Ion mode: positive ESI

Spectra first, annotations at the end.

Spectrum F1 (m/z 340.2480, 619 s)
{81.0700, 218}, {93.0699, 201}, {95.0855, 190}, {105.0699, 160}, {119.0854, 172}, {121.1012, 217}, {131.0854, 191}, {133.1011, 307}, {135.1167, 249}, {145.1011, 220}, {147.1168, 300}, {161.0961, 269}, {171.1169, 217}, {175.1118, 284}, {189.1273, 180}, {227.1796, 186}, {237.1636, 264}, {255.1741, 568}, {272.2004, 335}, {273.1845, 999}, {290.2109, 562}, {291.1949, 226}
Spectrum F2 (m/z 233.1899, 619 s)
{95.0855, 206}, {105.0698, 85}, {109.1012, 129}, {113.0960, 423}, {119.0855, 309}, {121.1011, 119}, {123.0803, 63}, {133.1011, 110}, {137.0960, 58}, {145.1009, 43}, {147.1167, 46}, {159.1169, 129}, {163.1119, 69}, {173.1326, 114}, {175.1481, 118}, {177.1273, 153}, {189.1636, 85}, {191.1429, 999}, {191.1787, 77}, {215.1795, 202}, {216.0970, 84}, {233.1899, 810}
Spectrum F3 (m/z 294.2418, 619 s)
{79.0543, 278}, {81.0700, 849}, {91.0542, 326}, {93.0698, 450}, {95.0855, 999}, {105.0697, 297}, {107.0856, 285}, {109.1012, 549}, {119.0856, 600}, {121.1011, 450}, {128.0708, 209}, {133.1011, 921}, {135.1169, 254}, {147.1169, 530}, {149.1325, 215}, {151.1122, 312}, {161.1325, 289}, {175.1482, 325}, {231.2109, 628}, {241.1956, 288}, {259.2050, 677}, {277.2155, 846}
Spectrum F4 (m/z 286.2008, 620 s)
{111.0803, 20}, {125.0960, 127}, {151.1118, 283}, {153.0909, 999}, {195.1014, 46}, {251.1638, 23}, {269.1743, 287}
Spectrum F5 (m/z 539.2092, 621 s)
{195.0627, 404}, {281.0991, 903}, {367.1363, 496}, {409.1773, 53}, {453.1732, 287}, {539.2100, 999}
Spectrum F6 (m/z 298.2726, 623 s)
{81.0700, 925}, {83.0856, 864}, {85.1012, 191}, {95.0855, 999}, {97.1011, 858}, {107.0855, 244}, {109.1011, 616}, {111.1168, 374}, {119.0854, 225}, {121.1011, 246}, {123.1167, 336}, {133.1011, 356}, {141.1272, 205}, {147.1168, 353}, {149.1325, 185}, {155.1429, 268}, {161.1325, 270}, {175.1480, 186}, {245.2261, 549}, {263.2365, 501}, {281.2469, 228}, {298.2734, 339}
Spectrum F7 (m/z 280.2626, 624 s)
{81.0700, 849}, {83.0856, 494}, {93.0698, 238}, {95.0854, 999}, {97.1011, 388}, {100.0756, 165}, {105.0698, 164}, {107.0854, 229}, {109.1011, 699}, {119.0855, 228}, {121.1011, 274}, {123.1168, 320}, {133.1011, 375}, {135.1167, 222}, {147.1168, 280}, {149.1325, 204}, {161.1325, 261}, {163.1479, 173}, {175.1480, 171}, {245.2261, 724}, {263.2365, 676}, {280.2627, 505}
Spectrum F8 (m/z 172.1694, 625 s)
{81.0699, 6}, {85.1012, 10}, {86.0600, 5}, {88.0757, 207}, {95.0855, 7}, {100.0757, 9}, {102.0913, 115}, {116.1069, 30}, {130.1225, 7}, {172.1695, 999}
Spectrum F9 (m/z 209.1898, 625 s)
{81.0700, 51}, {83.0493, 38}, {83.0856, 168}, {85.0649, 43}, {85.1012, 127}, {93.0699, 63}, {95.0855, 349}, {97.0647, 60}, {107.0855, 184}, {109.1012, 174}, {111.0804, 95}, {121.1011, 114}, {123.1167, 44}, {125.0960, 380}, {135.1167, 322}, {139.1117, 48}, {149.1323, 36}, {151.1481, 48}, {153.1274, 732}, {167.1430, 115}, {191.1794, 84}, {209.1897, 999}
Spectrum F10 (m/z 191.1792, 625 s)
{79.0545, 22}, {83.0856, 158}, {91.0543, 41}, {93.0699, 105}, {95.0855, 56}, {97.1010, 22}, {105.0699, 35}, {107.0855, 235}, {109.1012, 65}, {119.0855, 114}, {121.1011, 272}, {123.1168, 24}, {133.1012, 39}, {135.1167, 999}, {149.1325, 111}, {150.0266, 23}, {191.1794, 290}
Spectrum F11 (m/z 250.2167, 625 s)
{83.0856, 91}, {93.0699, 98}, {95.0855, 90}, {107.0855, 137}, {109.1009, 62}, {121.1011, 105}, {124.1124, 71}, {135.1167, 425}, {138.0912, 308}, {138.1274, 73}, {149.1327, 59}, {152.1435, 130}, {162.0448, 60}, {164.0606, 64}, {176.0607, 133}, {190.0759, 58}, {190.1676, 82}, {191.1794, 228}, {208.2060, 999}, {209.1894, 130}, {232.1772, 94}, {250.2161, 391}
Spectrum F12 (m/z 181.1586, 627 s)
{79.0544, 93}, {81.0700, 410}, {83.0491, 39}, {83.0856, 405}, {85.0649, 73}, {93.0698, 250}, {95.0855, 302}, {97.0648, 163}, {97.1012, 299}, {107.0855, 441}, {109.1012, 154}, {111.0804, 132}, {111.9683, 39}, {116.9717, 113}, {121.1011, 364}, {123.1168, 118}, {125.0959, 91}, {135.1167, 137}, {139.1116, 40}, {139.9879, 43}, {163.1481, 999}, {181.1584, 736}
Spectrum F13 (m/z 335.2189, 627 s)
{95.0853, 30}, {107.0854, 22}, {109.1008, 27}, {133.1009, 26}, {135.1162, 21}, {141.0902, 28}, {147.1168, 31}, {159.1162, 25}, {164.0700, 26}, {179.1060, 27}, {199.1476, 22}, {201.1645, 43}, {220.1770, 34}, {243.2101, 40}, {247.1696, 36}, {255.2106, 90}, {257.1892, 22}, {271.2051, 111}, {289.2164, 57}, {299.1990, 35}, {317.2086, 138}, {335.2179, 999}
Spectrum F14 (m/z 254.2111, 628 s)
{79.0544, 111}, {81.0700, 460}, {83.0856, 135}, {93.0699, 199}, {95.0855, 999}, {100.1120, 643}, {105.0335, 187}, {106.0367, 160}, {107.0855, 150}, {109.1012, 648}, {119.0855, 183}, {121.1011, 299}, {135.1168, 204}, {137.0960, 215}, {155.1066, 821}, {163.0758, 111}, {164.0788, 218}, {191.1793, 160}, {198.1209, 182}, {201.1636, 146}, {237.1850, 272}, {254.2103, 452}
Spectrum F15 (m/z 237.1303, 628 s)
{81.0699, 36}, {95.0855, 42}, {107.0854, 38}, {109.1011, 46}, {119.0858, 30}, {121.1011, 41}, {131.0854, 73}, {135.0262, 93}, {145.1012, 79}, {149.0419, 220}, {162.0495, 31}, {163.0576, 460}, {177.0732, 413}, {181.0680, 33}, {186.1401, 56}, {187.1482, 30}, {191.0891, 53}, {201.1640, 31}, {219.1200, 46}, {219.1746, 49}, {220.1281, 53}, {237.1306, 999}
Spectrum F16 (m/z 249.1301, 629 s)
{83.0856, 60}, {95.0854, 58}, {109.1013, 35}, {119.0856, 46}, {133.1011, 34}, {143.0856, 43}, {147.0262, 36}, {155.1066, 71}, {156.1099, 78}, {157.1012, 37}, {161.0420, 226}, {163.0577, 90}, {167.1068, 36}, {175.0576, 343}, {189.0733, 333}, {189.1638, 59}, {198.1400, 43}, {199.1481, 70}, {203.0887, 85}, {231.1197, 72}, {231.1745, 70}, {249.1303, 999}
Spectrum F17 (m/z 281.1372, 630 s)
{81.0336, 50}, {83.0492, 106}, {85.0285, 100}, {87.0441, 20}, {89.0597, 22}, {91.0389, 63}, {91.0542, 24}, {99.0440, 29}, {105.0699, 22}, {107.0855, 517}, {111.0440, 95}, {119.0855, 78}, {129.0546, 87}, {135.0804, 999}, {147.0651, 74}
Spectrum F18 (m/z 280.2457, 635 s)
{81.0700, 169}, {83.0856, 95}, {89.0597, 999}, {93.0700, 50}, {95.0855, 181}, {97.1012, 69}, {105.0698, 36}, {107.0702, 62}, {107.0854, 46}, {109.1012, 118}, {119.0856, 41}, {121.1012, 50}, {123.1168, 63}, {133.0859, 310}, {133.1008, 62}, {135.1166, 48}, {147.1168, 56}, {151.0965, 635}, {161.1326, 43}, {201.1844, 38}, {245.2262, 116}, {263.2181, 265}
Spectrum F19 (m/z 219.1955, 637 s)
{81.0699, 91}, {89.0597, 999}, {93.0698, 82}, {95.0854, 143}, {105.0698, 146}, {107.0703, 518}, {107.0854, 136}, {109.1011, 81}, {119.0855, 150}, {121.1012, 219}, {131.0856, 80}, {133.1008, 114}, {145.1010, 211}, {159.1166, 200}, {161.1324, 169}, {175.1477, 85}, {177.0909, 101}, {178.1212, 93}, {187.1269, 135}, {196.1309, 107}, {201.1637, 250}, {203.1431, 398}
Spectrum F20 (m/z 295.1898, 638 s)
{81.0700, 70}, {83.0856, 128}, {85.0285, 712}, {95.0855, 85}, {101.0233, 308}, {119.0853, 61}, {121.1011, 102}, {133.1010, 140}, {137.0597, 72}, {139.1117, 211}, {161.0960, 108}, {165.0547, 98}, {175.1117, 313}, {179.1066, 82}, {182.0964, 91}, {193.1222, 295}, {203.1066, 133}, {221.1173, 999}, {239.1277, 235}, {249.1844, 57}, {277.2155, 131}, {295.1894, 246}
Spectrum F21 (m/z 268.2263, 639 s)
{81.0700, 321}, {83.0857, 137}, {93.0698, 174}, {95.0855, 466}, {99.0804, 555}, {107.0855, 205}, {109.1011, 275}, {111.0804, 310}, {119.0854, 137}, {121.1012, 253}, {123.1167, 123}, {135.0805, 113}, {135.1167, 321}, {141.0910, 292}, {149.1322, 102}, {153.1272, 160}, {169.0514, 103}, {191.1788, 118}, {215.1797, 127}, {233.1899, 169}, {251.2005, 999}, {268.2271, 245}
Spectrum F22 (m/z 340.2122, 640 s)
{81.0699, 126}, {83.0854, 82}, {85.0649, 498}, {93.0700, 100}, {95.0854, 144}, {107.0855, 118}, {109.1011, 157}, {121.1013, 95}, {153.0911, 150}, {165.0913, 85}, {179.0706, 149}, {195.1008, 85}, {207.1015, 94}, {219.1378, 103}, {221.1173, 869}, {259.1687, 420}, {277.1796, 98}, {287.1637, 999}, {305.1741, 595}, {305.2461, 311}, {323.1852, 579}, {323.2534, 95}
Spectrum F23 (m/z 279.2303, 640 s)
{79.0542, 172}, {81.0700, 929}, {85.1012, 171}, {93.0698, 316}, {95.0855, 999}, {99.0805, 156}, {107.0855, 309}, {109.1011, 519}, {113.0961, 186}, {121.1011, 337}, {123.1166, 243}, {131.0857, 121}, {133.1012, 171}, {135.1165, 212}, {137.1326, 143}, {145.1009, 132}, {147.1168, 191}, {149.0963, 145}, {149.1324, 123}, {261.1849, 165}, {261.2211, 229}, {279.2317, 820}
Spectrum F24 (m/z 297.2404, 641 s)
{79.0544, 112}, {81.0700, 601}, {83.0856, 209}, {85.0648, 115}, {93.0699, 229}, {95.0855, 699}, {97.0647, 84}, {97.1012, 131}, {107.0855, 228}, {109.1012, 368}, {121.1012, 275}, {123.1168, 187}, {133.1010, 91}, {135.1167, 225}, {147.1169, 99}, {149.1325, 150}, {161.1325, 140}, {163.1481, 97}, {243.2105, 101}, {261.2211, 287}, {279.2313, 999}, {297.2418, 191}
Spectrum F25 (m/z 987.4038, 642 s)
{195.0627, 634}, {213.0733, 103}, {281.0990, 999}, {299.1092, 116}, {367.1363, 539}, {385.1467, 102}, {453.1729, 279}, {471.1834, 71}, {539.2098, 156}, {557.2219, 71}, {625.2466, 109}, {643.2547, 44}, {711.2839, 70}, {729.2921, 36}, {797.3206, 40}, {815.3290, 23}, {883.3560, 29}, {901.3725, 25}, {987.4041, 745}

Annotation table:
F1 (340.2480): Composition C19H34NO4+; not identified further.
Assigned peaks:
- 81.0700 C6H9+
- 93.0699 C7H9+
- 95.0855 C7H11+
- 105.0699 C8H9+
- 119.0854 C9H11+
- 121.1012 C9H13+
- 131.0854 C10H11+
- 133.1011 C10H13+
- 135.1167 C10H15+
- 145.1011 C11H13+
- 147.1168 C11H15+
- 161.0961 C11H13O+
- 171.1169 C13H15+
- 175.1118 C12H15O+
- 227.1796 C17H23+
- 237.1636 C18H21+
- 255.1741 C18H23O+ (CH11NO3 lost)
- 272.2004 C18H26NO+ (CH8O3 lost)
- 273.1845 C18H25O2+ (CH9NO2 lost)
- 290.2109 C18H28NO2+ (CH6O2 lost)
- 291.1949 C18H27O3+ (CH7NO lost)
F2 (233.1899): Composition C16H25O+; not identified further.
Assigned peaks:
- 95.0855 C7H11+
- 105.0698 C8H9+
- 109.1012 C8H13+
- 113.0960 C7H13O+
- 119.0855 C9H11+
- 121.1011 C9H13+
- 123.0803 C8H11O+
- 133.1011 C10H13+
- 137.0960 C9H13O+ (C7H12 lost)
- 145.1009 C11H13+ (C5H12O lost)
- 147.1167 C11H15+ (C5H10O lost)
- 159.1169 C12H15+ (C4H10O lost)
- 163.1119 C11H15O+ (C5H10 lost)
- 173.1326 C13H17+ (C3H8O lost)
- 175.1481 C13H19+ (C3H6O lost)
- 177.1273 C12H17O+ (C4H8 lost)
- 189.1636 C14H21+ (C2H4O lost)
- 191.1429 C13H19O+ (C3H6 lost)
- 191.1787 C14H23+ (C2H2O lost)
- 215.1795 C16H23+ (H2O lost)
- 233.1899 precursor
F3 (294.2418): Composition C18H32NO2+; not identified further.
Assigned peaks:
- 79.0543 C6H7+
- 81.0700 C6H9+
- 91.0542 C7H7+
- 93.0698 C7H9+
- 95.0855 C7H11+
- 105.0697 C8H9+
- 107.0856 C8H11+
- 109.1012 C8H13+
- 119.0856 C9H11+
- 121.1011 C9H13+
- 128.0708 C6H10NO2+
- 133.1011 C10H13+
- 135.1169 C10H15+
- 147.1169 C11H15+
- 149.1325 C11H17+
- 151.1122 C10H15O+
- 161.1325 C12H17+
- 175.1482 C13H19+
- 231.2109 C17H27+ (CH5NO2 lost)
- 241.1956 C18H25+ (2 H2O + NH3 lost)
- 259.2050 C18H27O+ (H2O + NH3 lost)
- 277.2155 C18H29O2+ (NH3 lost)
F4 (286.2008): Composition C15H28NO4+; not identified further. Confidence 1.00.
Assigned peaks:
- 125.0960 C8H13O+
- 151.1118 C10H15O+
- 153.0909 C9H13O2+
- 269.1743 C15H25O4+ (NH3 lost)
F5 (539.2092): Composition C24H36NaO12+; not identified further.
Assigned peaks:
- 195.0627 C8H12NaO4+
- 281.0991 C12H18NaO6+
- 367.1363 C16H24NaO8+
- 539.2100 precursor
F6 (298.2726): Composition C18H36NO2+; not identified further. Likely class: Fatty Acyls. Confidence 1.00.
Assigned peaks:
- 81.0700 C6H9+
- 83.0856 C6H11+
- 85.1012 C6H13+
- 95.0855 C7H11+
- 97.1011 C7H13+
- 107.0855 C8H11+
- 109.1011 C8H13+
- 111.1168 C8H15+
- 119.0854 C9H11+
- 121.1011 C9H13+
- 123.1167 C9H15+
- 133.1011 C10H13+
- 141.1272 C9H17O+
- 147.1168 C11H15+
- 149.1325 C11H17+
- 155.1429 C10H19O+
- 161.1325 C12H17+
- 245.2261 C18H29+ (2 H2O + NH3 lost)
- 263.2365 C18H31O+ (H2O + NH3 lost)
- 281.2469 C18H33O2+ (NH3 lost)
- 298.2734 precursor
Candidates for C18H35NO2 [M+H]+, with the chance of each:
- CCCCCCCCCC(=O)CCCCCCCC(N)=O (in silico) (0.17)
- 8-(3-octyloxiran-2-yl)octanamide, CCCCCCCCC1OC1CCCCCCCC(N)=O (0.04)
- something else (0.79)
F7 (280.2626): Composition C18H34NO+; not identified further. Likely class: Fatty Acyls.
Assigned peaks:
- 81.0700 C6H9+
- 83.0856 C6H11+
- 93.0698 C7H9+
- 95.0854 C7H11+
- 97.1011 C7H13+
- 100.0756 C5H10NO+
- 105.0698 C8H9+
- 107.0854 C8H11+
- 109.1011 C8H13+
- 119.0855 C9H11+
- 121.1011 C9H13+
- 123.1168 C9H15+
- 133.1011 C10H13+
- 135.1167 C10H15+
- 147.1168 C11H15+
- 149.1325 C11H17+
- 163.1479 C12H19+
- 245.2261 C18H29+ (H2O + NH3 lost)
- 263.2365 C18H31O+ (NH3 lost)
- 280.2627 precursor
F8 (172.1694): Ion C10H22NO+, likely [M+H]+ of C10H21NO; structure open. Confidence 1.00.
Assigned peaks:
- 85.1012 C6H13+ (C4H9NO lost)
- 88.0757 C4H10NO+ (C6H12 lost)
- 100.0757 C5H10NO+ (C5H12 lost)
- 102.0913 C5H12NO+ (C5H10 lost)
- 116.1069 C6H14NO+ (C4H8 lost)
- 172.1695 precursor
Candidates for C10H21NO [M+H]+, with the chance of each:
- Decanamide, CCCCCCCCCC(N)=O (0.20)
- something else (0.80)
F9 (209.1898): Composition C14H25O+; not identified further.
Assigned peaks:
- 81.0700 C6H9+
- 83.0493 C5H7O+
- 83.0856 C6H11+
- 85.0649 C5H9O+
- 85.1012 C6H13+
- 93.0699 C7H9+
- 95.0855 C7H11+
- 97.0647 C6H9O+
- 107.0855 C8H11+
- 109.1012 C8H13+
- 111.0804 C7H11O+ (C7H14 lost)
- 121.1011 C9H13+ (C5H12O lost)
- 123.1167 C9H15+ (C5H10O lost)
- 125.0960 C8H13O+ (C6H12 lost)
- 135.1167 C10H15+ (C4H10O lost)
- 139.1117 C9H15O+ (C5H10 lost)
- 149.1323 C11H17+ (C3H8O lost)
- 151.1481 C11H19+ (C3H6O lost)
- 153.1274 C10H17O+ (C4H8 lost)
- 167.1430 C11H19O+ (C3H6 lost)
- 191.1794 C14H23+ (H2O lost)
- 209.1897 precursor
Candidates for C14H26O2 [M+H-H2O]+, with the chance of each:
- 2,4,7,9-Tetramethyl-5-decyne-4,7-diol, CC(C)CC(C)(O)C#CC(C)(O)CC(C)C (0.30)
- something else (0.70)
F10 (191.1792): Composition C14H23+; not identified further.
Assigned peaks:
- 83.0856 C6H11+
- 91.0543 C7H7+
- 93.0699 C7H9+ (C7H14 lost)
- 95.0855 C7H11+ (C7H12 lost)
- 107.0855 C8H11+ (C6H12 lost)
- 109.1012 C8H13+ (C6H10 lost)
- 119.0855 C9H11+ (C5H12 lost)
- 121.1011 C9H13+ (C5H10 lost)
- 135.1167 C10H15+ (C4H8 lost)
- 149.1325 C11H17+ (C3H6 lost)
- 191.1794 precursor
F11 (250.2167): Composition C16H28NO+; not identified further. Confidence 0.99.
Assigned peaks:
- 83.0856 C6H11+
- 93.0699 C7H9+
- 95.0855 C7H11+
- 107.0855 C8H11+
- 109.1009 C8H13+
- 121.1011 C9H13+
- 124.1124 C8H14N+
- 135.1167 C10H15+
- 138.0912 C8H12NO+
- 138.1274 C9H16N+
- 149.1327 C11H17+
- 152.1435 C10H18N+ (C6H10O lost)
- 191.1794 C14H23+ (C2H5NO lost)
- 208.2060 C14H26N+ (C2H2O lost)
- 209.1894 C14H25O+ (C2H3N lost)
- 250.2161 precursor
F12 (181.1586): Composition C12H21O+; not identified further. Confidence 1.00.
Assigned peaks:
- 79.0544 C6H7+
- 81.0700 C6H9+
- 83.0856 C6H11+ (C6H10O lost)
- 85.0649 C5H9O+ (C7H12 lost)
- 93.0698 C7H9+ (C5H12O lost)
- 95.0855 C7H11+ (C5H10O lost)
- 97.0648 C6H9O+ (C6H12 lost)
- 97.1012 C7H13+ (C5H8O lost)
- 107.0855 C8H11+ (C4H10O lost)
- 109.1012 C8H13+ (C4H8O lost)
- 111.0804 C7H11O+ (C5H10 lost)
- 121.1011 C9H13+ (C3H8O lost)
- 123.1168 C9H15+ (C3H6O lost)
- 125.0959 C8H13O+ (C4H8 lost)
- 135.1167 C10H15+ (C2H6O lost)
- 163.1481 C12H19+ (H2O lost)
- 181.1584 precursor
F13 (335.2189): Composition C18H32NaO4+; not identified further. Confidence 0.90.
Assigned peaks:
- 95.0853 C7H11+
- 107.0854 C8H11+
- 109.1008 C8H13+
- 133.1009 C10H13+
- 135.1162 C10H15+
- 141.0902 C8H13O2+
- 147.1168 C11H15+
- 159.1162 C12H15+
- 179.1060 C11H15O2+
- 199.1476 C15H19+
- 201.1645 C15H21+
- 243.2101 C18H27+ (H5NaO4 lost)
- 247.1696 C16H23O2+ (C2H9NaO2 lost)
- 317.2086 C18H30NaO3+ (H2O lost)
- 335.2179 precursor
F14 (254.2111): Composition C15H28NO2+; not identified further.
Assigned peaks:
- 79.0544 C6H7+
- 81.0700 C6H9+
- 83.0856 C6H11+
- 93.0699 C7H9+
- 95.0855 C7H11+
- 105.0335 C7H5O+
- 107.0855 C8H11+
- 109.1012 C8H13+
- 119.0855 C9H11+
- 121.1011 C9H13+
- 135.1168 C10H15+
- 137.0960 C9H13O+
- 155.1066 C9H15O2+ (C6H13N lost)
- 191.1793 C14H23+ (CH5NO2 lost)
- 201.1636 C15H21+ (2 H2O + NH3 lost)
- 237.1850 C15H25O2+ (NH3 lost)
- 254.2103 precursor
F15 (237.1303): Composition C14H21OS+; not identified further. Confidence 0.99.
Assigned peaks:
- 81.0699 C6H9+
- 95.0855 C7H11+
- 107.0854 C8H11+
- 109.1011 C8H13+
- 119.0858 C9H11+
- 121.1011 C9H13+
- 131.0854 C10H11+
- 135.0262 C8H7S+
- 145.1012 C11H13+ (C3H8OS lost)
- 149.0419 C9H9S+ (C5H12O lost)
- 163.0576 C10H11S+ (C4H10O lost)
- 177.0732 C11H13S+ (C3H8O lost)
- 181.0680 C10H13OS+ (C4H8 lost)
- 186.1401 C14H18+•
- 187.1482 C14H19+ (H2OS lost)
- 191.0891 C12H15S+ (C2H6O lost)
- 219.1200 C14H19S+ (H2O lost)
- 220.1281 C14H20S+•
- 237.1306 precursor
F16 (249.1301): Composition C15H21OS+; not identified further. Confidence 0.91.
Assigned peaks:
- 83.0856 C6H11+
- 95.0854 C7H11+
- 109.1013 C8H13+
- 119.0856 C9H11+
- 133.1011 C10H13+
- 143.0856 C11H11+
- 147.0262 C9H7S+
- 157.1012 C12H13+ (C3H8OS lost)
- 161.0420 C10H9S+ (C5H12O lost)
- 163.0577 C10H11S+ (C5H10O lost)
- 175.0576 C11H11S+ (C4H10O lost)
- 189.0733 C12H13S+ (C3H8O lost)
- 189.1638 C14H21+ (COS lost)
- 198.1400 C15H18+•
- 199.1481 C15H19+ (H2OS lost)
- 203.0887 C13H15S+ (C2H6O lost)
- 231.1197 C15H19S+ (H2O lost)
- 249.1303 precursor
F17 (281.1372): Composition C15H21O5+; not identified further. Confidence 0.99.
Assigned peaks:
- 81.0336 C5H5O+
- 83.0492 C5H7O+
- 85.0285 C4H5O2+
- 91.0389 C3H7O3+
- 107.0855 C8H11+
- 111.0440 C6H7O2+
- 119.0855 C9H11+
- 129.0546 C6H9O3+
- 135.0804 C9H11O+
- 147.0651 C6H11O4+
Candidates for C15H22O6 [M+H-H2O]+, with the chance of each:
- Cc1ccc(C2OC(CO)C(O)C(C(O)CO)O2)cc1C (0.09)
- Cc1ccc(C2OCC(O)C(C(O)C(O)CO)O2)c(C)c1 (0.05)
- something else (0.86)
F18 (280.2457): Ion C14H34NO4+, likely [M+NH4]+ of C14H30O4; structure open. Likely class: Organooxygen compounds. Confidence 0.97.
Assigned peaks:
- 81.0700 C6H9+
- 83.0856 C6H11+
- 93.0700 C7H9+
- 95.0855 C7H11+
- 97.1012 C7H13+
- 107.0702 C4H11O3+
- 107.0854 C8H11+
- 109.1012 C8H13+
- 119.0856 C9H11+
- 121.1012 C9H13+
- 123.1168 C9H15+
- 133.1008 C10H13+
- 135.1166 C10H15+
- 147.1168 C11H15+
- 151.0965 C6H15O4+
Candidates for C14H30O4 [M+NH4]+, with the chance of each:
- 2-[2-(2-octoxyethoxy)ethoxy]ethanol, CCCCCCCCOCCOCCOCCO (0.13)
- 2-[2-(2-octan-2-yloxyethoxy)ethoxy]ethanol, CCCCCCC(C)OCCOCCOCCO (0.05)
- 2-[2-(2-octan-3-yloxyethoxy)ethoxy]ethanol, CCCCCC(CC)OCCOCCOCCO (0.04)
- something else (0.78)
F19 (219.1955): Ion C12H27O3+, likely [M+H]+ of C12H26O3; structure open. Confidence 0.92.
Assigned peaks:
- 81.0699 C6H9+
- 93.0698 C7H9+
- 95.0854 C7H11+
- 107.0703 C4H11O3+
- 107.0854 C8H11+
- 109.1011 C8H13+
- 121.1012 C9H13+ (C3H14O3 lost)
F20 (295.1898): Ion C17H27O4+, likely [M+H]+ of C17H26O4; structure open. Confidence 0.85.
Assigned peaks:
- 81.0700 C6H9+
- 83.0856 C6H11+
- 85.0285 C4H5O2+
- 95.0855 C7H11+
- 101.0233 C4H5O3+
- 119.0853 C9H11+
- 121.1011 C9H13+
- 133.1010 C10H13+
- 137.0597 C8H9O2+
- 139.1117 C9H15O+
- 161.0960 C11H13O+
- 165.0547 C9H9O3+
- 175.1117 C12H15O+
- 179.1066 C11H15O2+
- 193.1222 C12H17O2+
- 221.1173 C13H17O3+ (C4H10O lost)
- 239.1277 C13H19O4+ (C4H8 lost)
- 249.1844 C16H25O2+ (CH2O2 lost)
- 295.1894 precursor
F21 (268.2263): Composition C16H30NO2+; not identified further. Confidence 0.99.
Assigned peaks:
- 81.0700 C6H9+
- 83.0857 C6H11+
- 93.0698 C7H9+
- 95.0855 C7H11+
- 99.0804 C6H11O+
- 107.0855 C8H11+
- 109.1011 C8H13+
- 111.0804 C7H11O+
- 119.0854 C9H11+
- 121.1012 C9H13+
- 123.1167 C9H15+
- 135.0805 C9H11O+
- 135.1167 C10H15+
- 141.0910 C8H13O2+
- 149.1322 C11H17+
- 153.1272 C10H17O+
- 191.1788 C14H23+ (C2H7NO2 lost)
- 215.1797 C16H23+ (2 H2O + NH3 lost)
- 233.1899 C16H25O+ (H2O + NH3 lost)
- 251.2005 C16H27O2+ (NH3 lost)
- 268.2271 precursor
F22 (340.2122): Ion C18H30NO5+, likely [M+NH4]+ of C18H26O5; structure open. Confidence 0.94.
Assigned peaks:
- 81.0699 C6H9+
- 83.0854 C6H11+
- 85.0649 C5H9O+
- 93.0700 C7H9+
- 95.0854 C7H11+
- 107.0855 C8H11+
- 109.1011 C8H13+
- 121.1013 C9H13+
- 153.0911 C9H13O2+
- 165.0913 C10H13O2+
- 179.0706 C10H11O3+
- 195.1008 C11H15O3+
- 207.1015 C12H15O3+
- 219.1378 C14H19O2+
- 221.1173 C13H17O3+
- 259.1687 C17H23O2+ (CH7NO3 lost)
- 277.1796 C17H25O3+ (CH5NO2 lost)
- 287.1637 C18H23O3+ (2 H2O + NH3 lost)
- 305.1741 C18H25O4+ (H2O + NH3 lost)
- 323.1852 C18H27O5+ (NH3 lost)
F23 (279.2303): Composition C18H31O2+; not identified further. Likely class: Fatty Acyls.
Assigned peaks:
- 79.0542 C6H7+
- 81.0700 C6H9+
- 85.1012 C6H13+
- 93.0698 C7H9+
- 95.0855 C7H11+
- 99.0805 C6H11O+
- 107.0855 C8H11+
- 109.1011 C8H13+
- 113.0961 C7H13O+
- 121.1011 C9H13+
- 123.1166 C9H15+
- 131.0857 C10H11+
- 133.1012 C10H13+
- 135.1165 C10H15+
- 137.1326 C10H17+
- 145.1009 C11H13+
- 147.1168 C11H15+
- 149.0963 C10H13O+
- 149.1324 C11H17+
- 261.2211 C18H29O+ (H2O lost)
- 279.2317 precursor
F24 (297.2404): Composition C18H33O3+; not identified further. Confidence 1.00.
Assigned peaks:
- 79.0544 C6H7+
- 81.0700 C6H9+
- 83.0856 C6H11+
- 85.0648 C5H9O+
- 93.0699 C7H9+
- 95.0855 C7H11+
- 97.0647 C6H9O+
- 97.1012 C7H13+
- 107.0855 C8H11+
- 109.1012 C8H13+
- 121.1012 C9H13+
- 123.1168 C9H15+
- 133.1010 C10H13+
- 135.1167 C10H15+
- 147.1169 C11H15+
- 149.1325 C11H17+
- 161.1325 C12H17+
- 163.1481 C12H19+
- 243.2105 C18H27+ (3 H2O lost)
- 261.2211 C18H29O+ (2 H2O lost)
- 279.2313 C18H31O2+ (H2O lost)
- 297.2418 precursor
F25 (987.4038): Ion C44H68NaO23+, likely [M+Na]+ of C44H68O23; structure open. Likely class: Carboxylic acids and derivatives. Confidence 0.95.
Assigned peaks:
- 195.0627 C8H12NaO4+
- 213.0733 C8H14NaO5+
- 281.0990 C12H18NaO6+
- 299.1092 C12H20NaO7+
- 385.1467 C16H26NaO9+
- 643.2547 C28H44NaO15+
- 987.4041 precursor
Candidates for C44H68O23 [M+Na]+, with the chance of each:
- CC(O)CC(=O)OC(C)CC(=O)OC(C)CC(=O)OC(C)CC(=O)OC(C)CC(=O)OC(C)CC(=O)OC(C)CC(=O)OC(C)CC(=O)OC(C)CC(=O)OC(C)CC(=O)OC(C)CC(=O)O (in silico) (0.22)
- something else (0.78)
